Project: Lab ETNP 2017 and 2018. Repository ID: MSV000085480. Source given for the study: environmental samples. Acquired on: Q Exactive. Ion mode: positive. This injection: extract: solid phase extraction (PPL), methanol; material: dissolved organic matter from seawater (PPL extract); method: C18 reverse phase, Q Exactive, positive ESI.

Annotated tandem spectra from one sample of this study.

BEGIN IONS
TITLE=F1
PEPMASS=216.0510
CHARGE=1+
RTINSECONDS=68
96.0444 6 C5H6NO+ (loss of C3H4O5)
100.0394 100 C4H6NO2+ (loss of C4H4O4)
112.0394 13 C5H6NO2+ (loss of C3H4O4)
114.0551 2
124.0394 4
142.0500 53 C6H8NO3+ (loss of C2H2O3)
146.0449 9 C5H8NO4+ (loss of C3H2O2)
170.0450 35 C7H8NO4+ (loss of CH2O2)
188.0555 6 C7H10NO5+ (loss of CO)
216.0506 3 C8H10NO6+ precursor
END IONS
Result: The ion is C8H10NO6+. Class: Carboxylic acids and derivatives. (p = 1.00)

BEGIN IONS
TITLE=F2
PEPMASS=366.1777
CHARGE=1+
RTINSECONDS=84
83.0604 2
84.0446 3
95.0605 3
110.0714 81 C5H8N3+
156.0770 100 C6H10N3O2+
183.1130 15 C9H15N2O2+ (loss of C7H9N3O3)
330.1571 2
366.1796 43 C16H24N5O5+ precursor
END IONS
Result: C16H24N5O5+; most likely C16H23N5O5 as [M+H]+. No structure assigned. (p = 0.92)

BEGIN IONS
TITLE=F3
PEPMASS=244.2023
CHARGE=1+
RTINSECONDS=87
84.0810 9 C5H10N+ (loss of C7H16N2O2)
86.0966 7 C5H12N+ (loss of C7H14N2O2)
100.1122 77 C6H14N+ (loss of C6H12N2O2)
114.0915 29 C6H12NO+ (loss of C6H14N2O)
131.1181 12 C6H15N2O+ (loss of C6H11NO)
156.0769 9
209.1650 26 C12H21N2O+ (loss of H2O + NH3)
216.1461 10
227.1757 37 C12H23N2O2+ (loss of NH3)
244.2026 100 C12H26N3O2+ precursor
END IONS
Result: C12H26N3O2+; most likely C12H25N3O2 as [M+H]+. No structure assigned. (p = 0.92).
Candidates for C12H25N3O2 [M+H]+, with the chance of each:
- N'-(6-aminohexyl)hexanediamide, NCCCCCCNC(=O)CCCCC(N)=O (0.52)
- not listed (0.48)

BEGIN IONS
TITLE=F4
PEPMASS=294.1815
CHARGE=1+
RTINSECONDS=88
84.0810 100 C5H10N+
101.1075 3 C5H13N2+ (loss of C10H11NO3)
120.0809 22 C8H10N+ (loss of C7H14N2O3)
129.1023 22 C6H13N2O+ (loss of C9H11NO2)
130.0864 14 C6H12NO2+ (loss of C9H12N2O)
147.1129 18 C6H15N2O2+ (loss of C9H9NO)
231.1495 10 C14H19N2O+ (loss of CH5NO2)
258.1354 4
276.1462 7
277.1552 7 C15H21N2O3+ (loss of NH3)
END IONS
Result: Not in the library, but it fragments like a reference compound (NCCCCC(NC(=O)Cc1ccccc1)C(=O)O) offset by +29.0265 = +CH3N. Ion C15H24N3O3+, neutral C15H23N3O3. The scaffold is a hypothesis.

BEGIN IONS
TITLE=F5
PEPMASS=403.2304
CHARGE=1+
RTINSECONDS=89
112.0869 5 C5H10N3+
115.0867 5 C5H11N2O+
116.0706 9 C5H10NO2+
142.0976 11 C6H12N3O+
158.0925 17 C6H12N3O2+
175.1191 31 C6H15N4O2+
211.1080 9 C10H15N2O3+ (loss of C6H16N4O3)
257.1609 12 C11H21N4O3+ (loss of C5H10N2O3)
385.2196 5 C16H29N6O5+ (loss of H2O)
403.2306 100 C16H31N6O6+ precursor
END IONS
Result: C16H31N6O6+; most likely C16H30N6O6 as [M+H]+. No structure assigned. (p = 0.88).
Candidates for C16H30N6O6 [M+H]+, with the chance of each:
- glutamylvalylarginine, CC(C)C(NC(=O)C(N)CCC(=O)O)C(=O)NC(CCCN=C(N)N)C(=O)O (0.28)
- not listed (0.72)

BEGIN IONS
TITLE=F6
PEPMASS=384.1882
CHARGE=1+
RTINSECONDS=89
110.0714 80 C5H8N3+
136.0872 15 C7H10N3+
180.0771 11 C8H10N3O2+
225.0982 29 C9H13N4O3+ (loss of C7H13NO3)
235.0833 18 C10H11N4O3+ (loss of C6H15NO3)
236.0674 26 C10H10N3O4+ (loss of C6H16N2O2)
253.0935 100 C10H13N4O4+ (loss of C6H13NO2)
269.1614 15 C12H21N4O3+ (loss of C4H5NO3)
366.1216 11
366.1804 11
END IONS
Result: C16H26N5O6+; most likely C16H25N5O6 as [M+H]+. No structure assigned. (p = 0.97)

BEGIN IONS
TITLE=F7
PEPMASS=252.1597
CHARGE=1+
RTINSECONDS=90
84.0811 4 C5H10N+ (loss of C9H12O3)
86.0966 8 C5H12N+ (loss of C9H10O3)
102.0550 36 C4H8NO2+ (loss of C10H14O)
148.0759 3 C9H10NO+ (loss of C5H12O2)
151.0757 3 C9H11O2+ (loss of C5H11NO)
163.0756 8 C10H11O2+ (loss of C4H11NO)
192.1384 6 C12H18NO+ (loss of C2H4O2)
206.1177 19 C12H16NO2+ (loss of C2H6O)
234.1125 11
252.1598 100 C14H22NO3+ precursor
END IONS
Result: The ion is C14H22NO3+. (p = 0.99).
Candidates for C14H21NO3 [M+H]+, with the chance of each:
- COc1cc(CCNC(C)CC(C)=O)ccc1O (0.10)
- not listed (0.90)

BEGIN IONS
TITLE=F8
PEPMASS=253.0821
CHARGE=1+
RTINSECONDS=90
110.0713 4
120.0809 100 C8H10N+ (loss of C3H3NO5)
121.0398 6 C6H5N2O+ (loss of C5H8O4)
136.0759 4
165.0547 3
182.0812 5 C9H12NO3+ (loss of C2HNO2)
217.0610 4 C11H9N2O3+ (loss of 2 H2O)
235.0717 46 C11H11N2O4+ (loss of H2O)
235.1100 4
253.0828 8 C11H13N2O5+ precursor
END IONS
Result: C11H13N2O5+; most likely C11H12N2O5 as [M+H]+. No structure assigned. (p = 0.92).
Candidates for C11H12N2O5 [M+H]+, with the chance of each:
- O=C(O)CCCC(=O)Nc1ncccc1C(=O)O (in silico) (0.15)
- not listed (0.85)

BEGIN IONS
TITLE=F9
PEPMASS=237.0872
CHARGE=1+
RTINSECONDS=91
86.0966 2
146.0602 100 C9H8NO+ (loss of C2H5NO3)
201.0659 3
219.0773 6 C11H11N2O3+ (loss of H2O)
219.1130 4
237.0875 18 C11H13N2O4+ precursor
END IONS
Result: The ion is C11H13N2O4+. (p = 0.97)

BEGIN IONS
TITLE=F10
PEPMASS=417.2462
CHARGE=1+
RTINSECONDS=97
112.0871 14 C5H10N3+
157.1086 8 C6H13N4O+
175.1188 6 C6H15N4O2+
199.1083 5 C9H15N2O3+
241.1298 23 C10H17N4O3+ (loss of C7H16N2O3)
287.1347 14 C11H19N4O5+ (loss of C6H14N2O)
304.1619 31 C11H22N5O5+ (loss of C6H11NO)
382.0781 5
400.2192 9 C17H30N5O6+ (loss of NH3)
417.2462 100 C17H33N6O6+ precursor
END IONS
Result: C17H33N6O6+; most likely C17H32N6O6 as [M+H]+. No structure assigned. (p = 0.95)

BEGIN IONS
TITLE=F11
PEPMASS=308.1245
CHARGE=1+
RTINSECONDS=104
84.0808 4 C5H10N+
130.0652 16 C9H8N+ (loss of C5H10N2O5)
132.0446 7 C8H6NO+ (loss of C6H12N2O4)
157.0763 53 C10H9N2+ (loss of C4H9NO5)
158.0601 32 C10H8NO+ (loss of C4H10N2O4)
175.0868 84 C10H11N2O+ (loss of C4H7NO4)
272.1019 8
290.1137 100 C14H16N3O4+ (loss of H2O)
290.1420 7
291.1332 5
END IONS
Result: C14H18N3O5+; most likely C14H17N3O5 as [M+H]+. No structure assigned. (p = 0.95).
Candidates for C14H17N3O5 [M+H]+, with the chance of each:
- NC(CC1C(=O)Nc2ccccc21)C(=O)NC(CO)C(=O)O (in silico) (0.13)
- not listed (0.87)

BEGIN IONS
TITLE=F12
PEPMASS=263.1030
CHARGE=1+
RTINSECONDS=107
95.0606 7 C5H7N2+ (loss of C8H8O4)
121.0399 4 C6H5N2O+ (loss of C7H10O3)
148.0397 3 C8H6NO2+ (loss of C5H9NO2)
203.0817 55 C11H11N2O2+ (loss of C2H4O2)
217.0974 4 C12H13N2O2+ (loss of CH2O2)
218.1374 5
245.0929 31 C13H13N2O3+ (loss of H2O)
245.1298 6
246.1331 15
263.1032 100 C13H15N2O4+ precursor
END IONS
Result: The ion is C13H15N2O4+. (p = 0.99)

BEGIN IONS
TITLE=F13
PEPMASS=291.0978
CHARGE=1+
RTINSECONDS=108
100.0394 15 C4H6NO2+ (loss of C10H9NO3)
114.0552 12 C5H8NO2+ (loss of C9H7NO3)
146.0451 22 C5H8NO4+ (loss of C9H7NO)
146.0602 11 C9H8NO+ (loss of C5H7NO4)
158.0604 38 C10H8NO+ (loss of C4H7NO4)
160.0759 83 C10H10NO+ (loss of C4H5NO4)
199.0867 26 C12H11N2O+ (loss of C2H4O4)
201.1025 23 C12H13N2O+ (loss of C2H2O4)
245.0925 100 C13H13N2O3+ (loss of CH2O2)
291.0984 48 C14H15N2O5+ precursor
END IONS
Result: The ion is C14H15N2O5+. (p = 0.99)

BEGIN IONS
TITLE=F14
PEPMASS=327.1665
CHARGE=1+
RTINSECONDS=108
110.0714 61 C5H8N3+
144.1021 22 C7H14NO2+ (loss of C7H9N3O3)
156.0770 100 C6H10N3O2+ (loss of C8H13NO3)
198.1366 3
226.2180 4
264.0862 3
291.0972 5
291.1332 2
309.1078 13
309.1498 7
END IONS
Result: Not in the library, but it fragments like a known compound (CCCCC(=O)NC(Cc1c[nH]cn1)C(=O)O) offset by +87.0320 = +C3H5NO2. That gives C14H22N4O5 ([M+H]+). The link is tentative.

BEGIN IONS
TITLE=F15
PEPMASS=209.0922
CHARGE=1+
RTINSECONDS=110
94.0652 100 C6H8N+ (piece *c1ccccc1N)
118.0652 16 C8H8N+ (loss of C2H5NO3)
120.0445 26 C7H6NO+ (piece *C(=O)c1ccccc1N)
136.0758 43 C8H10NO+ (piece *CC(=O)c1ccccc1N)
146.0602 76 C9H8NO+ (loss of CH5NO2)
150.0551 35 C8H8NO2+ (loss of C2H5NO)
174.0551 45 C10H8NO2+ (loss of H2O + NH3)
191.0816 58
192.0656 61 C10H10NO3+ (loss of NH3)
209.0925 16 C10H13N2O3+ precursor
END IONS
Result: [M+H]+ of Kynurenine (C10H12N2O3); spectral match. Nc1ccccc1C(=O)CC(N)C(=O)O

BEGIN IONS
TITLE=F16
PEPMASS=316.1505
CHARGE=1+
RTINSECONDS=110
84.0446 17 C4H6NO+
88.0394 9 C3H6NO2+
106.0500 100 C3H8NO3+
138.0917 7 C8H12NO+ (loss of C5H10N2O5)
155.1182 7 C8H15N2O+ (loss of C5H7NO5)
183.1130 94 C9H15N2O2+ (loss of C4H7NO4)
211.1082 9 C10H15N2O3+ (loss of C3H7NO3)
298.0921 4
298.1404 7 C13H20N3O5+ (loss of H2O)
316.1552 12
END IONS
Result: The ion is C13H22N3O6+. (p = 0.93)

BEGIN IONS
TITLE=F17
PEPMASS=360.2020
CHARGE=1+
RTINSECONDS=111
89.0598 28 C4H9O2+
107.0703 3
120.0809 100 C8H10N+
131.0493 4
133.0860 16 C6H13O3+
149.0599 3
151.0966 3
166.0865 80 C9H12NO2+ (loss of C8H18O5)
177.1124 4
195.1229 49 C8H19O5+ (loss of C9H11NO2)
END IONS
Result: Tentative composition C17H30NO7+. This ion alone may not settle the call. (p = 0.84)

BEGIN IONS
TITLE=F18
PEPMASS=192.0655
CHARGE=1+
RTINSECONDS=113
94.0652 31 C6H8N+ (loss of C4H2O3)
99.0078 15 C4H3O3+ (loss of C6H7N)
104.0496 15 C7H6N+ (loss of C3H4O3)
119.0492 9 C8H7O+ (loss of C2H3NO2)
132.0446 16 C8H6NO+ (loss of C2H4O2)
146.0602 100 C9H8NO+ (loss of CH2O2)
150.0551 25 C8H8NO2+ (loss of C2H2O)
164.0705 6 C9H10NO2+ (loss of CO)
174.0552 37 C10H8NO2+ (loss of H2O)
192.0648 11 C10H10NO3+ precursor
END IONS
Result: The ion is C10H10NO3+. (p = 1.00) Co-elutes with F15, which gives this ion as a fragment: possibly formed in the source.

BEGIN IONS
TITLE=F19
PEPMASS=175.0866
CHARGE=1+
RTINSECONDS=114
87.0443 5
94.0652 5 C6H8N+ (loss of C4H3NO)
111.0441 6
111.0807 3
115.0755 3
130.0653 44 C9H8N+ (loss of CH3NO)
132.0446 38 C8H6NO+ (loss of C2H5N)
157.0762 27 C10H9N2+ (loss of H2O)
158.0602 100 C10H8NO+ (loss of NH3)
175.0870 42 C10H11N2O+ precursor
END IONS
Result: The ion is C10H11N2O+. May be an in-source fragment. (p = 1.00)

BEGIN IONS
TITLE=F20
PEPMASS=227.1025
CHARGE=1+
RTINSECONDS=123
84.0446 54 C4H6NO+ (loss of C6H9NO3)
84.0809 3 C5H10N+ (loss of C5H5NO4)
100.1123 2
116.0707 100 C5H10NO2+ (loss of C5H5NO2)
164.1000 3
181.0974 21 C9H13N2O2+ (loss of CH2O2)
209.0919 18 C10H13N2O3+ (loss of H2O)
227.1028 31 C10H15N2O4+ precursor
END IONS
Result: [M+H]+ of C10H14N2O4. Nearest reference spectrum PyroGlu-Pro, O=C1CCC(C(=O)N2CCCC2C(=O)O)N1; the fit is partial, so an isomer is as likely.
